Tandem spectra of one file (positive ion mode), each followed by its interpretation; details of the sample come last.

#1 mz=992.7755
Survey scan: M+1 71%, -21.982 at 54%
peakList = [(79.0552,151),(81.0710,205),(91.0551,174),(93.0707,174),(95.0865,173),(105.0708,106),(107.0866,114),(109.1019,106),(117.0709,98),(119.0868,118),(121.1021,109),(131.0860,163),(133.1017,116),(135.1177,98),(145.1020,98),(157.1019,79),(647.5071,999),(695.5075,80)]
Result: Lipid: TG 62:14 (C65H98O6, [M+NH4]+). Observed at 15.5 min. Collision energy 25.
Peak formulas, by exact mass: m/z 79.0552 C6H7+; m/z 81.0710 C6H9+; m/z 91.0551 C7H7+; m/z 93.0707 C7H9+; m/z 95.0865 C7H11+; m/z 105.0708 C8H9+; m/z 107.0866 C8H11+; m/z 109.1019 C8H13+; m/z 117.0709 C9H9+; m/z 119.0868 C9H11+; m/z 131.0860 C10H11+; m/z 133.1017 C10H13+; m/z 135.1177 C10H15+; m/z 145.1020 C11H13+; m/z 157.1019 C12H13+; m/z 647.5071 C43H67O4+; m/z 695.5075 C47H67O4+

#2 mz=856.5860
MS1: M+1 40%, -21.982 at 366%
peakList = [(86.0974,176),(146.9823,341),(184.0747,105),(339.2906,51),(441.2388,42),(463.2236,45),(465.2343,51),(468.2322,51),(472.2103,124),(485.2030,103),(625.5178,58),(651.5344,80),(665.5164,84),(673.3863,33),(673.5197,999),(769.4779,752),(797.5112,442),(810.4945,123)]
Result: [M+Na]+ of PC 40:6, C48H84NO8P. Observed at 9.5 min. Collision energy 25.
Peak formulas, by exact mass: m/z 86.0974 C5H12N+; m/z 146.9823 C2H5NaO4P+; m/z 339.2906 C19H40NaO3+; m/z 472.2103 C20H36NNaO8P+

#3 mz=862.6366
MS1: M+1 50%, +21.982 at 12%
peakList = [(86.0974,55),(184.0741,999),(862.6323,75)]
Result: Fragments are those of a phosphatidylcholine. Mass fits PC 42:6, C50H88NO8P, as [M+H]+. Observed at 11.0 min. Collision energy 25.
Peak formulas, by exact mass: m/z 86.0974 C5H12N+; m/z 184.0741 C5H15NO4P+; m/z 862.6323 C50H89NO8P+ (precursor)

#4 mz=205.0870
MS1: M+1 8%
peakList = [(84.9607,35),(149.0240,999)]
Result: Composition C12H13O3+; not identified further. Observed at 13.2 min. Collision energy 25.
Ranked candidates for C12H14O4 [M+H-H2O]+: Diethyl phthalate, CCOC(=O)c1ccccc1C(=O)OCC, p=0.29; other, p=0.71
Peak formulas, by exact mass: m/z 149.0240 C8H5O3+ loss of C4H8

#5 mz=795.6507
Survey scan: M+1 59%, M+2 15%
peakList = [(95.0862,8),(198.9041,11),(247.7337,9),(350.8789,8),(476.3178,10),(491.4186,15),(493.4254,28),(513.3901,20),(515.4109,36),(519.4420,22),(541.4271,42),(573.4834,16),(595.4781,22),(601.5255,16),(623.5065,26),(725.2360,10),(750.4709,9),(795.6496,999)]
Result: Ion C49H88NaO6+, likely [M+Na]+ of C49H88O6; structure open. Observed at 15.5 min. Collision energy 25.
Peak formulas, by exact mass: m/z 95.0862 C7H11+; m/z 493.4254 C29H58NaO4+; m/z 515.4109 C31H56NaO4+; m/z 519.4420 C31H60NaO4+; m/z 541.4271 C33H58NaO4+; m/z 601.5255 C39H69O4+; m/z 623.5065 C39H68NaO4+; m/z 795.6496 C49H88NaO6+ (precursor)

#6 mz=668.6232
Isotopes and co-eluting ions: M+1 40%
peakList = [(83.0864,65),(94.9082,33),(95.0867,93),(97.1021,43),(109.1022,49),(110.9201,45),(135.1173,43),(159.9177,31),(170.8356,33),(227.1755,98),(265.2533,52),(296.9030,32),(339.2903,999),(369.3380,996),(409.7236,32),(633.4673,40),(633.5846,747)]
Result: Lipid: DG 18:1_20:0 (C41H78O5, [M+NH4]+). Observed at 14.6 min. Collision energy 25.
Peak formulas, by exact mass: m/z 83.0864 C6H11+; m/z 95.0867 C7H11+; m/z 97.1021 C7H13+; m/z 109.1022 C8H13+; m/z 135.1173 C10H15+; m/z 369.3380 C23H45O3+; m/z 633.5846 C41H77O4+ loss of H2O + NH3

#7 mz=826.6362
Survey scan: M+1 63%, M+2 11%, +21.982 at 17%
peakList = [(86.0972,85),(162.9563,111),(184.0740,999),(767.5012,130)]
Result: Composition C47H89NO8P+; not identified further. Observed at 11.3 min. Collision energy 25.
Peak formulas, by exact mass: m/z 86.0972 C5H12N+; m/z 184.0740 C5H15NO4P+

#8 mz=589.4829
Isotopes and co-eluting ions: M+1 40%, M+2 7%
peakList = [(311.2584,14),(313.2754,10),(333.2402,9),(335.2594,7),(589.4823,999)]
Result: Ion C35H66NaO5+, likely [M+Na]+ of C35H66O5; structure open. Observed at 11.4 min. Collision energy 25.
Peak formulas, by exact mass: m/z 311.2584 C17H36NaO3+; m/z 313.2754 C19H37O3+; m/z 335.2594 C19H36NaO3+; m/z 589.4823 C35H66NaO5+ (precursor)

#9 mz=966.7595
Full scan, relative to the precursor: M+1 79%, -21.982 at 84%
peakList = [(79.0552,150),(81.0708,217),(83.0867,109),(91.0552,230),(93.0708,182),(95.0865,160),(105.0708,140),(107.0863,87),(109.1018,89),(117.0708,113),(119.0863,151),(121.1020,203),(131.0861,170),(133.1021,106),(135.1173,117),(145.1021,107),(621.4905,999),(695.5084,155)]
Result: Lipid: TG 60:13 (C63H96O6, [M+NH4]+). Only the total of carbons and double bonds is known. Observed at 15.4 min. Collision energy 25.
Peak formulas, by exact mass: m/z 79.0552 C6H7+; m/z 81.0708 C6H9+; m/z 83.0867 C6H11+; m/z 91.0552 C7H7+; m/z 93.0708 C7H9+; m/z 95.0865 C7H11+; m/z 105.0708 C8H9+; m/z 107.0863 C8H11+; m/z 109.1018 C8H13+; m/z 117.0708 C9H9+; m/z 119.0863 C9H11+; m/z 131.0861 C10H11+; m/z 133.1021 C10H13+; m/z 135.1173 C10H15+; m/z 145.1021 C11H13+; m/z 621.4905 C41H65O4+; m/z 695.5084 C47H67O4+

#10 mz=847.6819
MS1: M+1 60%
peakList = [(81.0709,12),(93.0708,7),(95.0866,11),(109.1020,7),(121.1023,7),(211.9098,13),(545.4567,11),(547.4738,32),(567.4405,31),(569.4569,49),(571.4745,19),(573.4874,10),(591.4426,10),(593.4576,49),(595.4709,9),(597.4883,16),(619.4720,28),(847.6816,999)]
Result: Ion C53H92NaO6+, likely [M+Na]+ of C53H92O6; structure open. Class: Glycerolipids. Observed at 15.8 min. Collision energy 25.
Peak formulas, by exact mass: m/z 81.0709 C6H9+; m/z 93.0708 C7H9+; m/z 95.0866 C7H11+; m/z 109.1020 C8H13+; m/z 545.4567 C33H62NaO4+; m/z 547.4738 C33H64NaO4+; m/z 569.4569 C35H62NaO4+; m/z 571.4745 C35H64NaO4+; m/z 591.4426 C37H60NaO4+; m/z 593.4576 C37H62NaO4+; m/z 597.4883 C37H66NaO4+; m/z 847.6816 C53H92NaO6+ (precursor)

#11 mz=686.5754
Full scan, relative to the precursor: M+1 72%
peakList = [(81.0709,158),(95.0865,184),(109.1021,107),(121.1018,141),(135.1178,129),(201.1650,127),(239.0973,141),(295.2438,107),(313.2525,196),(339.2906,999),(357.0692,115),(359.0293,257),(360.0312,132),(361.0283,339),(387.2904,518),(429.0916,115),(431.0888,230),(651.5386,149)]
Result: Head-group and chain ions give diacylglycerol: DG 18:1_22:5, C43H72O5, [M+NH4]+. Observed at 11.4 min. Collision energy 25.
Peak formulas, by exact mass: m/z 81.0709 C6H9+; m/z 95.0865 C7H11+; m/z 109.1021 C8H13+; m/z 135.1178 C10H15+; m/z 201.1650 C15H21+; m/z 295.2438 C22H31+; m/z 651.5386 C43H71O4+ loss of H2O + NH3

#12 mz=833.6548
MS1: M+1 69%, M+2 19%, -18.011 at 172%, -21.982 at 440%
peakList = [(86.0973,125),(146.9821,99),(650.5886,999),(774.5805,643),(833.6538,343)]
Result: Ion C47H91N2NaO6P+, likely [M+Na]+ of C47H91N2O6P; structure open. Observed at 11.4 min. Collision energy 25.
Peak formulas, by exact mass: m/z 86.0973 C5H12N+; m/z 833.6538 C47H91N2NaO6P+ (precursor)

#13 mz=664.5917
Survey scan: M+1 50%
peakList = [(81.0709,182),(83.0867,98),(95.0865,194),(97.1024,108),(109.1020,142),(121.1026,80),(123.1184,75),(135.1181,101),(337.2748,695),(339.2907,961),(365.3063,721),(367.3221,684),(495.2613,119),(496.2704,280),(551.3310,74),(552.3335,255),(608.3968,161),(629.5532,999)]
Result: [M+NH4]+ of DG 38:3, C41H74O5 (rule-based lipid annotation). Observed at 12.7 min. Collision energy 25.
Peak formulas, by exact mass: m/z 81.0709 C6H9+; m/z 83.0867 C6H11+; m/z 95.0865 C7H11+; m/z 97.1024 C7H13+; m/z 109.1020 C8H13+; m/z 123.1184 C9H15+; m/z 135.1181 C10H15+; m/z 629.5532 C41H73O4+ loss of H2O + NH3

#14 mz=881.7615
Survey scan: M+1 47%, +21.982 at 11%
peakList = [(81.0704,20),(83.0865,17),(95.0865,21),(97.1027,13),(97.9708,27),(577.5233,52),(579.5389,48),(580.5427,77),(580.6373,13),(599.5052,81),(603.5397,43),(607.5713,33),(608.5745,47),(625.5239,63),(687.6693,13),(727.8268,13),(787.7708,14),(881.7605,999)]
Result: Ion C55H102NaO6+, likely [M+Na]+ of C55H102O6; structure open. Observed at 14.1 min. Collision energy 25.
Peak formulas, by exact mass: m/z 81.0704 C6H9+; m/z 83.0865 C6H11+; m/z 95.0865 C7H11+; m/z 97.1027 C7H13+; m/z 599.5052 C37H68NaO4+; m/z 607.5713 C39H75O4+; m/z 625.5239 C39H70NaO4+; m/z 881.7605 C55H102NaO6+ (precursor)

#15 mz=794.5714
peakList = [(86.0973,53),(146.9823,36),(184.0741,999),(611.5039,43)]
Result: Composition C43H82NNaO8P+; not identified further. This ion alone may not settle the call. Observed at 9.8 min. Collision energy 25.
Peak formulas, by exact mass: m/z 86.0973 C5H12N+

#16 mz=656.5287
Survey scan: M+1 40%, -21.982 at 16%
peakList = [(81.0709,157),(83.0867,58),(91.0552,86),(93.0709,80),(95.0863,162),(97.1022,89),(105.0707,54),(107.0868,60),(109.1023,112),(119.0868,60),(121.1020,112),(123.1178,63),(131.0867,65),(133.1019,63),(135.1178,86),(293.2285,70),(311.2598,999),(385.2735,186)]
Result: Ion formula probably C41H70NO5+. Observed at 9.8 min. Collision energy 25.
Peak formulas, by exact mass: m/z 81.0709 C6H9+; m/z 83.0867 C6H11+; m/z 91.0552 C7H7+; m/z 93.0709 C7H9+; m/z 95.0863 C7H11+; m/z 97.1022 C7H13+; m/z 105.0707 C8H9+; m/z 107.0868 C8H11+; m/z 109.1023 C8H13+; m/z 119.0868 C9H11+; m/z 123.1178 C9H15+; m/z 131.0867 C10H11+; m/z 133.1019 C10H13+; m/z 135.1178 C10H15+; m/z 293.2285 C22H29+; m/z 311.2598 C19H35O3+

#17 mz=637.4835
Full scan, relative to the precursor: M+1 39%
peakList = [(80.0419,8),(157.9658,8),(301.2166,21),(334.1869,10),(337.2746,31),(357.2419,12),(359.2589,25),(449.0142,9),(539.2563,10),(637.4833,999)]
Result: Ion formula probably C39H66NaO5+. Observed at 10.0 min. Collision energy 25.
Peak formulas, by exact mass: m/z 301.2166 C18H30NaO2+; m/z 337.2746 C19H38NaO3+; m/z 357.2419 C21H34NaO3+; m/z 359.2589 C21H36NaO3+; m/z 637.4833 C39H66NaO5+ (precursor)

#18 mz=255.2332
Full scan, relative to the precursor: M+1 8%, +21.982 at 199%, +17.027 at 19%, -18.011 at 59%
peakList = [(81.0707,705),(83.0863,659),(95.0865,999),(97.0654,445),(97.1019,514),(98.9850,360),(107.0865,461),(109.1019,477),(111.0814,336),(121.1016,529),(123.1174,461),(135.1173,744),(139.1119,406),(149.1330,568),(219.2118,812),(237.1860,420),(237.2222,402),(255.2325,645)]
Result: Composition C16H31O2+; not identified further. Observed at 14.7 min. Collision energy 25.
Peak formulas, by exact mass: m/z 81.0707 C6H9+; m/z 83.0863 C6H11+; m/z 95.0865 C7H11+; m/z 97.0654 C6H9O+; m/z 97.1019 C7H13+; m/z 107.0865 C8H11+; m/z 109.1019 C8H13+; m/z 111.0814 C7H11O+; m/z 123.1174 C9H15+; m/z 135.1173 C10H15+; m/z 139.1119 C9H15O+; m/z 219.2118 C16H27+ loss of 2 H2O; m/z 255.2325 C16H31O2+ (precursor)

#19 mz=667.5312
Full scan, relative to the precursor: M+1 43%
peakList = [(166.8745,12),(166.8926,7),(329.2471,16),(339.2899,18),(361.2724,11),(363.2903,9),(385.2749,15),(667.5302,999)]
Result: Ion C41H72NaO5+, likely [M+Na]+ of C41H72O5; structure open. Class: Glycerolipids. Observed at 11.9 min. Collision energy 25.
Peak formulas, by exact mass: m/z 329.2471 C20H34NaO2+; m/z 339.2899 C19H40NaO3+; m/z 363.2903 C21H40NaO3+; m/z 385.2749 C23H38NaO3+; m/z 667.5302 C41H72NaO5+ (precursor)

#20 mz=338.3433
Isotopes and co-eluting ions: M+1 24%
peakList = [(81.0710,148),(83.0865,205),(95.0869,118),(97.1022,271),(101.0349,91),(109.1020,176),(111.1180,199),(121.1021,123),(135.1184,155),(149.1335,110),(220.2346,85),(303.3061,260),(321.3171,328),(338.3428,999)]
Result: Composition C22H44NO+; not identified further. Observed at 12.8 min. Collision energy 25.
Peak formulas, by exact mass: m/z 81.0710 C6H9+; m/z 83.0865 C6H11+; m/z 95.0869 C7H11+; m/z 97.1022 C7H13+; m/z 109.1020 C8H13+; m/z 111.1180 C8H15+; m/z 135.1184 C10H15+; m/z 149.1335 C11H17+; m/z 303.3061 C22H39+ loss of H2O + NH3; m/z 321.3171 C22H41O+ loss of NH3; m/z 338.3428 C22H44NO+ (precursor)

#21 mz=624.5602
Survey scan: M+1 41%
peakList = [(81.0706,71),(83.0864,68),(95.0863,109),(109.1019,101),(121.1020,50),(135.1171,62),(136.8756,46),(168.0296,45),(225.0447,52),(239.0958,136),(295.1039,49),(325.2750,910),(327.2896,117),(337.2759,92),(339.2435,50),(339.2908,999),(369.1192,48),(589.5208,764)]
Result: Lipid: DG 17:1_18:1 (C38H70O5, [M+NH4]+). Observed at 12.0 min. Collision energy 25.
Peak formulas, by exact mass: m/z 81.0706 C6H9+; m/z 83.0864 C6H11+; m/z 95.0863 C7H11+; m/z 109.1019 C8H13+; m/z 135.1171 C10H15+; m/z 337.2759 C21H37O3+

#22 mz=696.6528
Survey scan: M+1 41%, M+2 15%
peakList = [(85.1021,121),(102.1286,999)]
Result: Ion formula probably C43H86NO5+. Observed at 12.5 min. Collision energy 25.
Peak formulas, by exact mass: m/z 85.1021 C6H13+; m/z 102.1286 C6H16N+

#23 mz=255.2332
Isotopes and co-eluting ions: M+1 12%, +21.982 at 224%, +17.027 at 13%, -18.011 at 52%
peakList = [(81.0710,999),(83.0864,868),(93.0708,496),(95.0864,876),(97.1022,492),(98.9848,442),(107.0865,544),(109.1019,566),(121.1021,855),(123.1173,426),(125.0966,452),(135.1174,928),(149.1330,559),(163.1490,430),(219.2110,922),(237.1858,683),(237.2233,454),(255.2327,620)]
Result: Composition C16H31O2+; not identified further. Observed at 12.3 min. Collision energy 25.
Peak formulas, by exact mass: m/z 81.0710 C6H9+; m/z 83.0864 C6H11+; m/z 93.0708 C7H9+; m/z 95.0864 C7H11+; m/z 97.1022 C7H13+; m/z 107.0865 C8H11+; m/z 109.1019 C8H13+; m/z 123.1173 C9H15+; m/z 125.0966 C8H13O+; m/z 135.1174 C10H15+; m/z 237.2233 C16H29O+ loss of H2O; m/z 255.2327 C16H31O2+ (precursor)

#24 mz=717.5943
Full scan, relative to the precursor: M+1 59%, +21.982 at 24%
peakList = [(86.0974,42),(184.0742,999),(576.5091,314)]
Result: SM 35:1;O2, C40H81N2O6P, [M+H]+; sphingomyelin by its class-specific fragments. Observed at 9.5 min. Collision energy 25.
Peak formulas, by exact mass: m/z 86.0974 C5H12N+; m/z 184.0742 C5H15NO4P+

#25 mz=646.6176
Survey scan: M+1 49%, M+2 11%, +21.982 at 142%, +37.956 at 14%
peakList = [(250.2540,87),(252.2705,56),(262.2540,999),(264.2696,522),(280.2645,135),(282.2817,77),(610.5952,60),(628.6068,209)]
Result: [M+H]+ of Cer 42:3;O2, C42H79NO3 (rule-based lipid annotation). Observed at 12.9 min. Collision energy 25.
Peak formulas, by exact mass: m/z 250.2540 C17H32N+; m/z 252.2705 C17H34N+; m/z 282.2817 C18H36NO+; m/z 610.5952 C42H76NO+ loss of 2 H2O; m/z 628.6068 C42H78NO2+ loss of H2O

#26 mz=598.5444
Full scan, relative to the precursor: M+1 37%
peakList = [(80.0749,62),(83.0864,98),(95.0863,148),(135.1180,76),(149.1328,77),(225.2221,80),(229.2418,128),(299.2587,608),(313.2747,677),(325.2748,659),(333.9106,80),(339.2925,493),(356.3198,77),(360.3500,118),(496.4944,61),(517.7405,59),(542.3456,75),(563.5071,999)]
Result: DG 33:1, C36H68O5, [M+NH4]+; diacylglycerol by its class-specific fragments. Sum composition; the individual chains are not resolved. Observed at 11.9 min. Collision energy 25.
Peak formulas, by exact mass: m/z 83.0864 C6H11+; m/z 95.0863 C7H11+; m/z 135.1180 C10H15+; m/z 149.1328 C11H17+; m/z 339.2925 C21H39O3+; m/z 356.3198 C21H42NO3+; m/z 360.3500 C21H46NO3+; m/z 563.5071 C36H67O4+ loss of H2O + NH3

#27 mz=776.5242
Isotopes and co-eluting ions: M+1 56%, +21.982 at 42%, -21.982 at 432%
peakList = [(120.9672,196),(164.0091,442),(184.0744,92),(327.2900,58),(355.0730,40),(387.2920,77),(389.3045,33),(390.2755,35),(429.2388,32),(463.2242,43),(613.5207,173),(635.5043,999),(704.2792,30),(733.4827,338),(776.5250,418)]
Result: Composition C42H76NNaO8P+; not identified further. Observed at 10.0 min. Collision energy 25.
Peak formulas, by exact mass: m/z 164.0091 C2H8NNaO4P+; m/z 387.2920 C25H39O3+; m/z 463.2242 C23H37NaO6P+; m/z 613.5207 C38H70NaO4+; m/z 635.5043 C40H68NaO4+; m/z 733.4827 C40H71NaO8P+ loss of C2H5N; m/z 776.5250 C42H76NNaO8P+ (precursor)

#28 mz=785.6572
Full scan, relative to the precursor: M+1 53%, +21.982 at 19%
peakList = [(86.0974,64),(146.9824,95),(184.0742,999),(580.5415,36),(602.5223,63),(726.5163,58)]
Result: [M+H]+ of SM 40:2;O2, C45H89N2O6P. Observed at 11.3 min. Collision energy 25.
Peak formulas, by exact mass: m/z 86.0974 C5H12N+; m/z 184.0742 C5H15NO4P+

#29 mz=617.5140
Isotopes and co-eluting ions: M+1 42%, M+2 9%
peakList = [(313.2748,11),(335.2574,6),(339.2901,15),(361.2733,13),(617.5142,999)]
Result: Ion formula probably C37H70NaO5+. Observed at 12.5 min. Collision energy 25.
Peak formulas, by exact mass: m/z 335.2574 C19H36NaO3+; m/z 339.2901 C19H40NaO3+; m/z 361.2733 C21H38NaO3+; m/z 617.5142 C37H70NaO5+ (precursor)

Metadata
Organism or sample type: Mus musculus
MS platform: Thermo Q Exactive Plus Orbitrap
Method: positive mode, reversed phase C18
Material: liver
Genotype: LBP overexpression knock-in (LBP KI/KI)
Time: 16 weeks
Treatment: high-fat diet
Project: Lipidomics study on the effect of LBP protein on hepatic lipid composition in mice
Accession: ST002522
